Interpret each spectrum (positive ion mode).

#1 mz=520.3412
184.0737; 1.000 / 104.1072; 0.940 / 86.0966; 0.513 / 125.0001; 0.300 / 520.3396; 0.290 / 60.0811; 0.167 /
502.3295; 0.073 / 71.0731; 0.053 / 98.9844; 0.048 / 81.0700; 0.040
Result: Peaks explained: 184.0737 C5H15NO4P+, 104.1072 C5H14NO+, 86.0966 C5H12N+. LPC 18:2, C26H50NO7P, [M+H]+; lysophosphatidylcholine by its class-specific fragments. Eluted at 7.4 min.

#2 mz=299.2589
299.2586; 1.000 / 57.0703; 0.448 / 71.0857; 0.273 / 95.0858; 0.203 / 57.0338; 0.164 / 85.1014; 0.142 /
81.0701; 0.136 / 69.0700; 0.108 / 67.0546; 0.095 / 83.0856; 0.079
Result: Fragments: 95.0858 C7H11+, 85.1014 C6H13+, 81.0701 C6H9+, 71.0857 C5H11+, 57.0703 C4H9+, 57.0338 C3H5O+. Composition C18H35O3+; not identified further. Class: Glycerolipids. (p = 1.00). Eluted at 7.4 min.

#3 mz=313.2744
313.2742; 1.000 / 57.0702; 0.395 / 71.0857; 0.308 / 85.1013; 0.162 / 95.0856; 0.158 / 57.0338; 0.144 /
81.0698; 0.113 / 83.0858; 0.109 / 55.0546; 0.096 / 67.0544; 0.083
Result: Fragments: 95.0856 C7H11+, 85.1013 C6H13+, 71.0857 C5H11+, 57.0702 C4H9+. Composition C19H37O3+; not identified further. Class: Glycerolipids. May be an in-source fragment. (p = 1.00). Eluted at 7.6 min.

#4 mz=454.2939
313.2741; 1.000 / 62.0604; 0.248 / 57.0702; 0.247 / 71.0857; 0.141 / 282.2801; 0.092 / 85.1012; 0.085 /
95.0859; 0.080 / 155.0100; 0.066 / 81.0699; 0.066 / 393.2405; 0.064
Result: Main product ions: 313.2741 C19H37O3+, 282.2801 C18H36NO+, 85.1012 C6H13+, 71.0857 C5H11+, 62.0604 C2H8NO+, 57.0702 C4H9+. Level 3: LPE 16:0 | C21H44NO7P | [M+H]+. Eluted at 7.5 min.

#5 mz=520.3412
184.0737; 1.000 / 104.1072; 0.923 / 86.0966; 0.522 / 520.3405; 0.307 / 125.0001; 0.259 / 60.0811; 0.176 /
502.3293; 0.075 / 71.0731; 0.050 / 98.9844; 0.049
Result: Assigned ions: 184.0737 C5H15NO4P+, 104.1072 C5H14NO+, 86.0966 C5H12N+. [M+H]+ of LPC 18:2, C26H50NO7P (rule-based lipid annotation). Eluted at 7.4 min.

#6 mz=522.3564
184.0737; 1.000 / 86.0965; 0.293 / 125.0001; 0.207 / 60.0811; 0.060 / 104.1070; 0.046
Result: Fragment formulas: 184.0737 C5H15NO4P+, 125.0001 C2H6O4P+, 104.1070 C5H14NO+, 86.0965 C5H12N+, 60.0811 C3H10N+. [M+H]+ of LPC 18:1, C26H52NO7P (rule-based lipid annotation). The chain is known only by its carbons and double bonds. Eluted at 7.5 min.

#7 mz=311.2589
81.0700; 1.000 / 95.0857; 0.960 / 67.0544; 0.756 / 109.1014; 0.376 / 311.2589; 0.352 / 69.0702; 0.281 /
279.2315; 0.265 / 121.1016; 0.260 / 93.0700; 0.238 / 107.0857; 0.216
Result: Assigned ions: 95.0857 C7H11+, 81.0700 C6H9+. Composition C19H35O3+; not identified further. Class: Fatty Acyls. (p = 1.00). Eluted at 7.5 min.

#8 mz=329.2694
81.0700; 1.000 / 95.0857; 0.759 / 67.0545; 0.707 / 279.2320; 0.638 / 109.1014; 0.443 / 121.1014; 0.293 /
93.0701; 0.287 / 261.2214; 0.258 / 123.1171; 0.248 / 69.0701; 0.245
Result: Likely formula C19H36O4 ([M+H]+, ion C19H37O4+). (p = 0.87). Eluted at 7.4 min.

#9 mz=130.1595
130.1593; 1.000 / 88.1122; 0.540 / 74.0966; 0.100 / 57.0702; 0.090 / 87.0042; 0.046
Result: Fragment formulas: 88.1122 C5H14N+, 74.0966 C4H12N+, 57.0702 C4H9+. Composition C8H20N+; not identified further. Class: Organonitrogen compounds. (p = 1.00). Eluted at 7.6 min.

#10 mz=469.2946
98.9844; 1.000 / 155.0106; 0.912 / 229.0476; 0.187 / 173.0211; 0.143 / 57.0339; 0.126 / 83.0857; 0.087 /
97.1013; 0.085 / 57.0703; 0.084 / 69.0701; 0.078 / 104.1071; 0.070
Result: Fragments: 229.0476 C6H14O7P+, 173.0211 C3H10O6P+, 155.0106 C3H8O5P+, 98.9844 H4O4P+, 83.0857 C6H11+, 57.0339 C3H5O+. Lipid LPG O-16:1 (C22H45O8P, [M+H]+); chains and positions are not fixed. (p = 0.93). Eluted at 7.5 min.

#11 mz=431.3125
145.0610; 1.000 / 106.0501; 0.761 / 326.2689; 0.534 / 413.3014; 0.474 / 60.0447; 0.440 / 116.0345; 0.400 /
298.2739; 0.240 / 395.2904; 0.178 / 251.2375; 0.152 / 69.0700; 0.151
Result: Assigned ions: 413.3014 C22H41N2O5+, 326.2689 C19H36NO3+, 145.0610 C5H9N2O3+, 116.0345 C4H6NO3+, 106.0501 C3H8NO3+, 60.0447 C2H6NO+. Likely formula C22H42N2O6 ([M+H]+, ion C22H43N2O6+). Class: Carboxylic acids and derivatives. (p = 0.98). Eluted at 7.5 min.
Structure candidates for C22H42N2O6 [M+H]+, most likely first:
N-3-hydroxy-13-methyl-hexadecanoyl glycyl-serine, CC(C)CCCCCCCCCCCC(O)CC(=O)NCC(=O)NC(CO)C(=O)O: 0.30
CCCCCCCCCCCCCCC(O)CC(=O)NCC(=O)NC(CO)C(=O)O (in silico): 0.03
CCCC(C)CCCCCCCCCC(O)CC(=O)NCC(=O)NC(CO)C(=O)O: 0.03
other: 0.64

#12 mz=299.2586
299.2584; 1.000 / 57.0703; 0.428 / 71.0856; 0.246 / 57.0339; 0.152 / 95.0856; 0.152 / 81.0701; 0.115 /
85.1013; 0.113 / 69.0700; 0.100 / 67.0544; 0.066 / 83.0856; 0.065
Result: Peaks explained: 71.0856 C5H11+, 57.0703 C4H9+. Composition C18H35O3+; not identified further. Class: Glycerolipids. (p = 1.00). Eluted at 7.4 min.

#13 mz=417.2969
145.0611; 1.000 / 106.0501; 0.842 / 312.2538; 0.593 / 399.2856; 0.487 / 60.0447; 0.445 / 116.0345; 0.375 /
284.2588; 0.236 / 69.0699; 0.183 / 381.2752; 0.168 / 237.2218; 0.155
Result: Assigned ions: 399.2856 C21H39N2O5+, 381.2752 C21H37N2O4+, 145.0611 C5H9N2O3+, 106.0501 C3H8NO3+, 69.0699 C5H9+, 60.0447 C2H6NO+. Level 3: related to the [M+H]+ ion of 3-hydroxyhexadecanoyl serine, CCCCCCCCCCCCCC(O)CC(=O)NC(CO)C(=O)O, with +C2H3NO (+57.0215 Da). 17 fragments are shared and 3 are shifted. So [M+H]+ of C21H40N2O6. Treat the relationship as a lead only. Eluted at 7.4 min.

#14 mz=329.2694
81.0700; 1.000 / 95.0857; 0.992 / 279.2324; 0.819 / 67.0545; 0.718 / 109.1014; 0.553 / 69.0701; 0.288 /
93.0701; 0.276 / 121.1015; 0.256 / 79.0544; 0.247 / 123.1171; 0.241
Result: Fragment formulas: 95.0857 C7H11+, 81.0700 C6H9+. Likely formula C19H36O4 ([M+H]+, ion C19H37O4+). (p = 0.87). Eluted at 7.4 min.

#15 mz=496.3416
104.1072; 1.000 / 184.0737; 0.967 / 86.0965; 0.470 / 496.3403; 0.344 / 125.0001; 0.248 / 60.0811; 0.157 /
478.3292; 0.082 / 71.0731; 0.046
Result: Peaks explained: 478.3292 C24H49NO6P+, 184.0737 C5H15NO4P+, 125.0001 C2H6O4P+, 104.1072 C5H14NO+, 86.0965 C5H12N+, 60.0811 C3H10N+. Lipid: LPC 16:0 (C24H50NO7P, [M+H]+). Eluted at 7.4 min.

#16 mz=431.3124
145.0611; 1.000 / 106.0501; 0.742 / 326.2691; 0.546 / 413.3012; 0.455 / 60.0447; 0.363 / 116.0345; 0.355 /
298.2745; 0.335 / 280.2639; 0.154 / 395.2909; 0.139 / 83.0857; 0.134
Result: Assigned ions: 326.2691 C19H36NO3+, 145.0611 C5H9N2O3+, 106.0501 C3H8NO3+. Likely formula C22H42N2O6 ([M+H]+, ion C22H43N2O6+). Class: Carboxylic acids and derivatives. (p = 0.98). Eluted at 7.5 min.
Structure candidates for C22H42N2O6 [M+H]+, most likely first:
N-3-hydroxy-13-methyl-hexadecanoyl glycyl-serine, CC(C)CCCCCCCCCCCC(O)CC(=O)NCC(=O)NC(CO)C(=O)O: 0.30
CCCCCCCCCCCCCCC(O)CC(=O)NCC(=O)NC(CO)C(=O)O (in silico): 0.03
CCCC(C)CCCCCCCCCC(O)CC(=O)NCC(=O)NC(CO)C(=O)O: 0.03
other: 0.64

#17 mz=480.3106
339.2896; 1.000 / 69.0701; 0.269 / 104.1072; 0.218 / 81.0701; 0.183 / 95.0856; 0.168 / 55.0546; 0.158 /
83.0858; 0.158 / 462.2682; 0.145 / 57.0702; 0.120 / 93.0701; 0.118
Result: Assigned ions: 339.2896 C21H39O3+, 69.0701 C5H9+. LPE 18:1, C23H46NO7P, [M+H]+; lysophosphatidylethanolamine by its class-specific fragments. Eluted at 7.5 min.

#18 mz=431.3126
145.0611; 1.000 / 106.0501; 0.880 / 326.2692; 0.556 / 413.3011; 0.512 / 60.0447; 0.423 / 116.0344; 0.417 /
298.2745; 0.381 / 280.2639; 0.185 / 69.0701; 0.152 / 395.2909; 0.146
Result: Fragment formulas: 413.3011 C22H41N2O5+, 326.2692 C19H36NO3+, 145.0611 C5H9N2O3+, 106.0501 C3H8NO3+. Likely formula C22H42N2O6 ([M+H]+, ion C22H43N2O6+). Class: Carboxylic acids and derivatives. (p = 0.98). Eluted at 7.4 min.
Structure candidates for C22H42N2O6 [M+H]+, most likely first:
N-3-hydroxy-13-methyl-hexadecanoyl glycyl-serine, CC(C)CCCCCCCCCCCC(O)CC(=O)NCC(=O)NC(CO)C(=O)O: 0.30
CCCCCCCCCCCCCCC(O)CC(=O)NCC(=O)NC(CO)C(=O)O (in silico): 0.03
CCCC(C)CCCCCCCCCC(O)CC(=O)NCC(=O)NC(CO)C(=O)O: 0.03
other: 0.64

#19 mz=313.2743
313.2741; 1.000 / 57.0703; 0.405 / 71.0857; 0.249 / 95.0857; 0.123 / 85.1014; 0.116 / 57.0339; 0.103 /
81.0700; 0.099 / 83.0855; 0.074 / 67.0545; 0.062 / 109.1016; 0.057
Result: Main product ions: 95.0857 C7H11+, 85.1014 C6H13+, 81.0700 C6H9+, 71.0857 C5H11+, 57.0703 C4H9+, 57.0339 C3H5O+. Composition C19H37O3+; not identified further. Class: Glycerolipids. May be an in-source fragment. (p = 1.00). Eluted at 7.4 min.

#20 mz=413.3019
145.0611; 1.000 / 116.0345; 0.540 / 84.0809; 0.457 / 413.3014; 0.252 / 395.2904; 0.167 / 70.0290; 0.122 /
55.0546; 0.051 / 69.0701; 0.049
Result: Fragment formulas: 145.0611 C5H9N2O3+, 116.0345 C4H6NO3+. Composition C22H41N2O5+; not identified further. Class: Carboxylic acids and derivatives. (p = 0.99). Eluted at 7.5 min.

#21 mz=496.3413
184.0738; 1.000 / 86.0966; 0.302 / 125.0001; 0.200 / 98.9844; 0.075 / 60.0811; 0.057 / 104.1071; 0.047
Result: Peaks explained: 184.0738 C5H15NO4P+, 125.0001 C2H6O4P+, 98.9844 H4O4P+, 86.0966 C5H12N+. Level 3: LPC 16:0 | C24H50NO7P | [M+H]+. The spectrum gives chain length, not branching or attachment site. Eluted at 7.4 min.

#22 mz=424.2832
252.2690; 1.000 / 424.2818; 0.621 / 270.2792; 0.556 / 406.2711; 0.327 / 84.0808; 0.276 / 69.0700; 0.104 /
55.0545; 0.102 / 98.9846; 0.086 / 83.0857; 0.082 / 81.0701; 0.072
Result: Main product ions: 406.2711 C20H41NO5P+, 270.2792 C17H36NO+, 252.2690 C17H34N+, 84.0808 C5H10N+. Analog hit: LPE O-16:1 | [M+H]+ | delta -14.0157 | -CH2. 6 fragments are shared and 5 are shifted. That gives C20H42NO6P ([M+H]+). Probably one CH2 fewer (demethylated form or lower homolog); the site is not known. The link is tentative. Eluted at 7.3 min.

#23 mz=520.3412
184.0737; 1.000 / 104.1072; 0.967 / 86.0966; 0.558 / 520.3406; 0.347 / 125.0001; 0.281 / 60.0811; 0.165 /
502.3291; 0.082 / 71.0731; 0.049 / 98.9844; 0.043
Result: Main product ions: 184.0737 C5H15NO4P+, 104.1072 C5H14NO+. Level 3: LPC 18:2 | C26H50NO7P | [M+H]+. Double-bond position and branching are not determined. Eluted at 7.6 min.

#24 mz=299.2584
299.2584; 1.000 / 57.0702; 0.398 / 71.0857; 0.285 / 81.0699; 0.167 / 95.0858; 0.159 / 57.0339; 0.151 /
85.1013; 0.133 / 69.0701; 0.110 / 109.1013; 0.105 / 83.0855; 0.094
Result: Peaks explained: 71.0857 C5H11+, 57.0702 C4H9+. Composition C18H35O3+; not identified further. Class: Glycerolipids. (p = 1.00). Eluted at 7.5 min.

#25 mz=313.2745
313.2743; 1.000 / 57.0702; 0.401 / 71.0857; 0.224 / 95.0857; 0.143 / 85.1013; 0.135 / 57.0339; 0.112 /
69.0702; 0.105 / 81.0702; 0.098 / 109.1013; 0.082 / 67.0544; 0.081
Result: Fragment formulas: 95.0857 C7H11+, 85.1013 C6H13+, 71.0857 C5H11+, 57.0702 C4H9+. Composition C19H37O3+; not identified further. Class: Glycerolipids. May be an in-source fragment. (p = 1.00). Eluted at 7.4 min.

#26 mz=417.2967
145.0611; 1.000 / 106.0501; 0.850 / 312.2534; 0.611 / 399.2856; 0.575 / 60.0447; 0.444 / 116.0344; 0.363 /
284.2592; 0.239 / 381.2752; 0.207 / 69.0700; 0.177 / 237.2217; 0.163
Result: Peaks explained: 145.0611 C5H9N2O3+, 106.0501 C3H8NO3+. Likely formula C21H40N2O6 ([M+H]+, ion C21H41N2O6+). Class: Carboxylic acids and derivatives. (p = 0.98). Eluted at 7.4 min.
Structure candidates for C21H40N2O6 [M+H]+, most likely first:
CCCCCCCCCCCCCC(O)CC(=O)NCC(=O)NC(CO)C(=O)O (in silico): 0.15
CC(C)CCCCCCCCCCC(O)CC(=O)NCC(=O)NC(CO)C(=O)O (in silico): 0.06
other: 0.79

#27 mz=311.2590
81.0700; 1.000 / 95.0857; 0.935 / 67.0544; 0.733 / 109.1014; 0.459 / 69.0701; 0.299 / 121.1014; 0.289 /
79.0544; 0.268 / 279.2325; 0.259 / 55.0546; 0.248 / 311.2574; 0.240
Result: Fragment formulas: 95.0857 C7H11+, 81.0700 C6H9+. Composition C19H35O3+; not identified further. Class: Fatty Acyls. (p = 1.00). Eluted at 7.4 min.

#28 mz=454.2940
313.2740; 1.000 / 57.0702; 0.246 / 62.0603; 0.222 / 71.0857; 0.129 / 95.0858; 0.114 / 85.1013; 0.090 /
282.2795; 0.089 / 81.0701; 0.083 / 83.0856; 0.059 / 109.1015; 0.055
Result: Fragment formulas: 313.2740 C19H37O3+, 62.0603 C2H8NO+, 57.0702 C4H9+. LPE 16:0, C21H44NO7P, [M+H]+; lysophosphatidylethanolamine by its class-specific fragments. The spectrum gives chain length, not branching or attachment site. Eluted at 7.3 min.

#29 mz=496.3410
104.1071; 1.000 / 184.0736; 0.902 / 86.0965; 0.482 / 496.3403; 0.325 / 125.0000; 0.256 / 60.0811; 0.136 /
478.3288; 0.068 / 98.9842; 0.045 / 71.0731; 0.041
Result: Fragment formulas: 478.3288 C24H49NO6P+, 184.0736 C5H15NO4P+, 125.0000 C2H6O4P+, 104.1071 C5H14NO+, 86.0965 C5H12N+, 60.0811 C3H10N+. Fragments are those of a lysophosphatidylcholine. Mass fits LPC 16:0, C24H50NO7P, as [M+H]+. Eluted at 7.5 min.

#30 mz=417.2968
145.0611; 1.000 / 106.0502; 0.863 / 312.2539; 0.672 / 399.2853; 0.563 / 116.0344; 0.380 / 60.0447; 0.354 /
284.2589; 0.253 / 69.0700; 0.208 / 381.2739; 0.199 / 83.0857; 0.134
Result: Main product ions: 312.2539 C18H34NO3+, 145.0611 C5H9N2O3+, 106.0502 C3H8NO3+. Likely formula C21H40N2O6 ([M+H]+, ion C21H41N2O6+). Class: Carboxylic acids and derivatives. (p = 0.98). Eluted at 7.6 min.
Structure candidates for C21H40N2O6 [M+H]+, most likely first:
CCCCCCCCCCCCCC(O)CC(=O)NCC(=O)NC(CO)C(=O)O (in silico): 0.15
CC(C)CCCCCCCCCCC(O)CC(=O)NCC(=O)NC(CO)C(=O)O (in silico): 0.06
other: 0.79

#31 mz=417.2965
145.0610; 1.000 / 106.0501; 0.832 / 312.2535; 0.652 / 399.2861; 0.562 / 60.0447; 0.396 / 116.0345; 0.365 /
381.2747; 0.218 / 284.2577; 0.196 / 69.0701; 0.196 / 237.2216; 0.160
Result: Assigned ions: 312.2535 C18H34NO3+, 145.0610 C5H9N2O3+, 106.0501 C3H8NO3+. Likely formula C21H40N2O6 ([M+H]+, ion C21H41N2O6+). Class: Carboxylic acids and derivatives. (p = 0.98). Eluted at 7.5 min.
Structure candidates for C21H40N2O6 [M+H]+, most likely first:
CCCCCCCCCCCCCC(O)CC(=O)NCC(=O)NC(CO)C(=O)O (in silico): 0.15
CC(C)CCCCCCCCCCC(O)CC(=O)NCC(=O)NC(CO)C(=O)O (in silico): 0.06
other: 0.79

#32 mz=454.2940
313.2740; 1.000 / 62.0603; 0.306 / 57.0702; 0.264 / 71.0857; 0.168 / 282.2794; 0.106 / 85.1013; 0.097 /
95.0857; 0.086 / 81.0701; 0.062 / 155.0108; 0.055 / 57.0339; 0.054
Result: Fragments: 313.2740 C19H37O3+, 62.0603 C2H8NO+, 57.0702 C4H9+. LPE 16:0, C21H44NO7P, [M+H]+; lysophosphatidylethanolamine by its class-specific fragments. Eluted at 7.4 min.

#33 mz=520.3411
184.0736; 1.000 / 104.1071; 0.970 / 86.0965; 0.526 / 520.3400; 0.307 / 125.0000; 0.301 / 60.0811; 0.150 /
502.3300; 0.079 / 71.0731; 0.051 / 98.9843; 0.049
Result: Main product ions: 502.3300 C26H49NO6P+, 184.0736 C5H15NO4P+, 125.0000 C2H6O4P+, 104.1071 C5H14NO+, 86.0965 C5H12N+, 60.0811 C3H10N+. Lipid: LPC 18:2 (C26H50NO7P, [M+H]+). Double-bond position and branching are not determined. Eluted at 7.5 min.

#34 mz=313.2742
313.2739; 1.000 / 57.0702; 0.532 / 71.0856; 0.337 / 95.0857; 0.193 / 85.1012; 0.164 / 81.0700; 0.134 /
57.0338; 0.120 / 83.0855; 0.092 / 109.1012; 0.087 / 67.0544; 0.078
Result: Assigned ions: 71.0856 C5H11+, 57.0702 C4H9+. Composition C19H37O3+; not identified further. Class: Glycerolipids. May be an in-source fragment. (p = 1.00). Eluted at 7.5 min.

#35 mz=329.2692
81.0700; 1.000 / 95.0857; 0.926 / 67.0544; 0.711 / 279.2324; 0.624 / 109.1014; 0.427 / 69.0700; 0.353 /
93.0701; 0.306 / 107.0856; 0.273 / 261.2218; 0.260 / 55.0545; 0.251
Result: Assigned ions: 95.0857 C7H11+, 81.0700 C6H9+, 67.0544 C5H7+. Likely formula C19H36O4 ([M+H]+, ion C19H37O4+). (p = 0.87). Eluted at 7.5 min.

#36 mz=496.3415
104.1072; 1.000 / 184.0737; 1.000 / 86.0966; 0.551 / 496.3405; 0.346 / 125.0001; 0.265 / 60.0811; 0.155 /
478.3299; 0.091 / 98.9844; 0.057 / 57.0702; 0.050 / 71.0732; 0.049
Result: Peaks explained: 478.3299 C24H49NO6P+, 184.0737 C5H15NO4P+, 125.0001 C2H6O4P+, 104.1072 C5H14NO+, 86.0966 C5H12N+, 60.0811 C3H10N+. Fragments are those of a lysophosphatidylcholine. Mass fits LPC 16:0, C24H50NO7P, as [M+H]+. Eluted at 7.5 min.

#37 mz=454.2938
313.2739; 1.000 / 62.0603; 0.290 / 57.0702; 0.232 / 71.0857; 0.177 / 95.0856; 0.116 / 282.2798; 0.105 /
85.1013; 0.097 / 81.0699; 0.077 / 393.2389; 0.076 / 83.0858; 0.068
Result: Fragments: 313.2739 C19H37O3+, 62.0603 C2H8NO+, 57.0702 C4H9+. Level 3: LPE 16:0 | C21H44NO7P | [M+H]+. The spectrum gives chain length, not branching or attachment site. Eluted at 7.5 min.

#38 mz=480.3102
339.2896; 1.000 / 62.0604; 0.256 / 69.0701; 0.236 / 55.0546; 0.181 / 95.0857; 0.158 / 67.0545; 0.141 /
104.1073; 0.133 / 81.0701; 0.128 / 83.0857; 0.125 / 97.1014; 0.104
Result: Peaks explained: 339.2896 C21H39O3+, 95.0857 C7H11+, 69.0701 C5H9+, 67.0545 C5H7+, 62.0604 C2H8NO+, 55.0546 C4H7+. Level 3: LPE 18:1 | C23H46NO7P | [M+H]+. Eluted at 7.5 min.

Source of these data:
Sample origin: Mus musculus
Acquired on: Q Exactive
Method: Q Exactive
Material: feces
Strain: C57BL/6J
Dataset: Hyperglycemic Gut Antibiotic Resilience
Keywords: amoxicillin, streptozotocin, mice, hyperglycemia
